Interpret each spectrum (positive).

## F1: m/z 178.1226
{52.038 [4] 58.066 [22](C3H8N+) 71.987 [4] 76.038 [4] 87.897 [4] 91.054 [13](C7H7+) 101.076 [4] 119.049 [40](C8H7O+) 178.123 [100](C11H16NO+ precursor)}
Interpretation: Ion formula C11H16NO+; adduct and structure open. RT 0.5 min.
Structure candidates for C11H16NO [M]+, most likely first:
- (3-formylphenyl)methyl-trimethylazanium, C[N+](C)(C)Cc1cccc(C=O)c1 34%
- (2-formylphenyl)methyl-trimethylazanium, C[N+](C)(C)Cc1ccccc1C=O 27%
- trimethyl(phenacyl)azanium, C[N+](C)(C)CC(=O)c1ccccc1 16%
- (4-formylphenyl)methyl-trimethylazanium, C[N+](C)(C)Cc1ccc(C=O)cc1 4%
- none of these 19%

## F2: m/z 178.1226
{54.893 [5] 58.066 [22](C3H8N+) 69.095 [6] 77.886 [6] 91.054 [20](C7H7+) 92.984 [6] 119.049 [56](C8H7O+) 178.123 [100](C11H16NO+ precursor)}
Interpretation: Ion formula C11H16NO+; adduct and structure open. RT 0.9 min.
Structure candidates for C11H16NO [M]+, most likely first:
- (3-formylphenyl)methyl-trimethylazanium, C[N+](C)(C)Cc1cccc(C=O)c1 34%
- (2-formylphenyl)methyl-trimethylazanium, C[N+](C)(C)Cc1ccccc1C=O 27%
- trimethyl(phenacyl)azanium, C[N+](C)(C)CC(=O)c1ccccc1 16%
- (4-formylphenyl)methyl-trimethylazanium, C[N+](C)(C)Cc1ccc(C=O)cc1 4%
- none of these 19%

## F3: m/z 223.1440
{60.016 [5] 98.060 [33](C5H8NO+) 110.096 [15](C7H12N+) 138.091 [100](C8H12NO+) 176.980 [10] 223.144 [10](C12H19N2O2+ precursor)}
Interpretation: Ion formula C12H19N2O2+; adduct and structure open. RT 2.3 min.

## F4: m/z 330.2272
{56.082 [4] 76.076 [7](C3H10NO+) 81.070 [6](C6H9+) 116.107 [100](C6H14NO+) 123.117 [25](C9H15+) 222.229 [4] 295.292 [4] 330.228 [47](C17H32NO5+ precursor)}
Interpretation: C17H32NO5+; most likely C17H31NO5 as [M+H]+. No structure assigned. RT 2.6 min.
Structure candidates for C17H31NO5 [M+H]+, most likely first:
- COCCN1C(C)(C)CC(OC(=O)CCCC(=O)O)CC1(C)C (in silico) 9%
- COCCN1C(C)(C)CC(OC(=O)CCC(=O)OC)CC1(C)C (in silico) 6%
- none of these 85%

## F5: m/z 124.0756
{55.935 [30] 56.050 [10](C3H6N+) 67.055 [10](C5H7+) 68.050 [11](C4H6N+) 69.034 [61](C4H5O+) 72.937 [10] 79.054 [15](C6H7+) 81.070 [14](C6H9+) 94.065 [16](C6H8N+) 96.044 [8](C5H6NO+) 96.081 [89](C6H10N+) 97.008 [13] 122.019 [7] 124.076 [100](C7H10NO+ precursor)}
Interpretation: Ion formula C7H10NO+; adduct and structure open. RT 2.6 min.

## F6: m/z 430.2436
{81.070 [10](C6H9+) 84.081 [7](C5H10N+) 99.044 [5](C5H7O2+) 102.091 [8](C5H12NO+) 115.039 [14](C5H7O3+) 123.117 [28](C9H15+) 159.065 [28](C7H11O4+) 216.123 [100](C10H18NO4+) 242.139 [4](C12H20NO4+) 430.243 [16](C21H36NO8+ precursor)}
Interpretation: Ion formula C21H36NO8+; adduct and structure open. RT 3.1 min.

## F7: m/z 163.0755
{72.938 [3] 105.034 [100](C7H5O+) 110.113 [3] 111.864 [3] 113.964 [15] 116.966 [5] 131.974 [6] 139.982 [13] 140.030 [11] 163.075 [27](C10H11O2+ precursor)}
Interpretation: Ion formula C10H11O2+; adduct and structure open. RT 4.3 min.
Structure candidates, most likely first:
- 3-hydroxypropyl benzoate, O=C(OCCCO)c1ccccc1 as [M+H-H2O]+ 4%
- Benzoylacetone, CC(=O)CC(=O)c1ccccc1 as [M+H]+ 4%
- Allyl benzoate, C=CCOC(=O)c1ccccc1 as [M+H]+ 4%
- none of these 88%

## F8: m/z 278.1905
{58.066 [5](C3H8N+ dimethyliminium) 84.081 [14](C5H10N+) 91.054 [51](C7H7+ benzyl/tropylium) 105.070 [43](C8H9+) 117.070 [40](C9H9+) 129.070 [4](C10H9+) 155.085 [13](C12H11+) 178.078 [4] 179.086 [5](C14H11+) 191.085 [20](C15H11+) 205.101 [9](C16H13+ (piece *C=C1c2ccccc2CCc2ccccc21)) 218.109 [10](C17H14+•) 233.132 [52](C18H17+) 278.190 [100](C20H24N+ precursor)}
Interpretation: Putatively Amitriptyline (C20H23N, [M+H]+): CN(C)CCC=C1c2ccccc2CCc2ccccc21. (Benzenoids > Dibenzocycloheptenes). RT 4.4 min.

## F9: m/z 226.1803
{67.055 [11](C5H7+) 81.070 [29](C6H9+) 83.086 [27](C6H11+) 90.977 [19] 93.070 [10](C7H9+) 95.086 [25](C7H11+) 97.101 [16](C7H13+) 107.085 [27](C8H11+) 121.101 [15](C9H13+) 163.148 [33](C12H19+) 180.175 [75](C12H22N+) 181.158 [14](C12H21O+) 198.185 [10] 226.180 [100](C13H24NO2+ precursor)}
Interpretation: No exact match. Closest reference: FA 13:1;O2 ([M+H-H2O]+ 227.1642), shifted by -0.9840 (+HN -O). Ion formula C13H24NO2+. Likely change: O replaced by NH (such as acid to amide). The scaffold is a hypothesis. RT 4.4 min.

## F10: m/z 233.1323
{91.054 [45](C7H7+) 105.070 [21](C8H9+) 117.070 [14](C9H9+) 155.086 [8](C12H11+) 176.937 [4] 178.077 [2] 191.085 [14](C15H11+) 203.084 [3] 204.093 [7](C16H12+•) 205.101 [10](C16H13+) 218.109 [13](C17H14+•) 233.132 [100](C18H17+ precursor)}
Interpretation: Ion formula C18H17+; adduct and structure open. RT 4.4 min.

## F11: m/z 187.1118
{81.070 [4](C6H9+) 84.960 [5] 91.054 [11](C7H7+) 95.049 [4] 105.034 [100](C7H5O+) 109.065 [11](C7H9O+) 117.069 [4] 141.070 [9](C11H9+) 159.116 [3] 169.101 [9](C13H13+) 187.112 [44](C13H15O+ precursor)}
Interpretation: Ion formula C13H15O+; adduct and structure open. RT 5.0 min.

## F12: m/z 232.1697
{70.065 [1] 86.060 [9](C4H8NO+) 91.054 [2](C7H7+) 98.060 [15](C5H8NO+) 100.076 [1] 119.086 [33](C9H11+) 126.091 [16](C7H12NO+) 147.116 [3](C11H15+) 232.170 [100](C15H22NO+ precursor)}
Interpretation: Ion formula C15H22NO+; adduct and structure open. Class: Benzene and substituted derivatives. RT 5.2 min.

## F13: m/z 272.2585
{57.070 [5](C4H9+) 86.060 [7](C4H8NO+) 100.076 [13](C5H10NO+) 104.071 [5](C4H10NO2+) 118.087 [3] 254.248 [100](C16H32NO+) 272.258 [55](C16H34NO2+ precursor)}
Interpretation: C16H34NO2+; most likely C16H33NO2 as [M+H]+. No structure assigned. RT 5.2 min.
Structure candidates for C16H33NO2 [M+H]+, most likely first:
- CCCCCCCCCCCCN1CCOC(O)C1 (in silico) 11%
- none of these 89%

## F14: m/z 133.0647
{79.054 [15](C6H7+) 89.002 [5] 92.900 [3] 95.049 [4](C6H7O+) 103.054 [7](C8H7+) 105.070 [63](C8H9+) 123.080 [26] 123.965 [3] 133.065 [100](C9H9O+ precursor)}
Interpretation: Ion formula C9H9O+; adduct and structure open. Class: Benzene and substituted derivatives. RT 5.3 min.

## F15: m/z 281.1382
{57.034 [15](C3H5O+) 61.029 [16](C2H5O2+) 69.034 [40](C4H5O+) 81.034 [6](C5H5O+) 83.049 [16](C5H7O+) 85.029 [16](C4H5O2+) 91.039 [9](C3H7O3+) 99.044 [7](C5H7O2+) 107.085 [59](C8H11+) 111.044 [9](C6H7O2+) 119.086 [9](C9H11+) 129.054 [9](C6H9O3+) 135.080 [100](C9H11O+) 147.065 [8](C6H11O4+)}
Interpretation: Ion formula C15H21O5+; adduct and structure open. RT 5.5 min.
Structure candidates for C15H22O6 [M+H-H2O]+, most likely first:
- Cc1ccc(C2OC(CO)C(O)C(C(O)CO)O2)cc1C 27%
- Cc1ccc(C2OCC(O)C(C(O)C(O)CO)O2)cc1C 9%
- Cc1ccc(C2OCC(O)C(C(O)C(O)CO)O2)c(C)c1 7%
- none of these 57%

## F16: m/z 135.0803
{79.054 [4] 91.054 [13](C7H7+) 105.070 [12](C8H9+) 107.085 [100](C8H11+) 109.065 [8](C7H9O+) 135.080 [9](C9H11O+ precursor)}
Interpretation: Ion formula C9H11O+; adduct and structure open. Class: Benzene and substituted derivatives. RT 5.5 min.

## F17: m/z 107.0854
{65.039 [8](C5H5+) 79.054 [15](C6H7+) 91.054 [100](C7H7+) 105.070 [46] 107.085 [98](C8H11+ precursor)}
Interpretation: Ion formula C8H11+; adduct and structure open. RT 5.5 min.

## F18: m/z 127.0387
{53.039 [7](C4H5+) 57.935 [13] 67.054 [4] 69.034 [12](C4H5O+) 81.034 [100](C5H5O+) 84.960 [16] 85.963 [8] 95.049 [12] 97.064 [6] 109.028 [34](C6H5O2+) 110.024 [4] 116.972 [19] 118.967 [19] 127.039 [15](C6H7O3+ precursor)}
Interpretation: Ion formula C6H7O3+; adduct and structure open. RT 5.6 min.

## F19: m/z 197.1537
{57.070 [86](C4H9+) 79.110 [3] 83.049 [7](C5H7O+) 95.086 [8](C7H11+) 106.909 [4] 113.964 [4] 131.974 [8] 139.039 [3] 141.091 [100](C8H13O2+) 197.154 [90](C12H21O2+ precursor)}
Interpretation: C12H21O2+; most likely C12H20O2 as [M+H]+. No structure assigned. RT 5.7 min.
Structure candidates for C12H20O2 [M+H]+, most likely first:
- 2-tert-butyl-5,5-dimethylcyclohexane-1,3-dione, CC1(C)CC(=O)C(C(C)(C)C)C(=O)C1 44%
- 5,5-dimethyl-3-(2-methylpropoxy)cyclohex-2-en-1-one, CC(C)COC1=CC(=O)CC(C)(C)C1 6%
- none of these 50%

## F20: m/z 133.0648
{64.927 [6] 79.054 [13](C6H7+) 89.002 [9] 95.049 [4](C6H7O+) 98.007 [6] 103.054 [5](C8H7+) 105.070 [65](C8H9+) 117.960 [3] 123.080 [30] 123.964 [4] 133.065 [100](C9H9O+ precursor)}
Interpretation: Ion formula C9H9O+; adduct and structure open. RT 5.9 min.

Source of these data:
Source given for the study: environmental samples
MS platform: Q Exactive
Method: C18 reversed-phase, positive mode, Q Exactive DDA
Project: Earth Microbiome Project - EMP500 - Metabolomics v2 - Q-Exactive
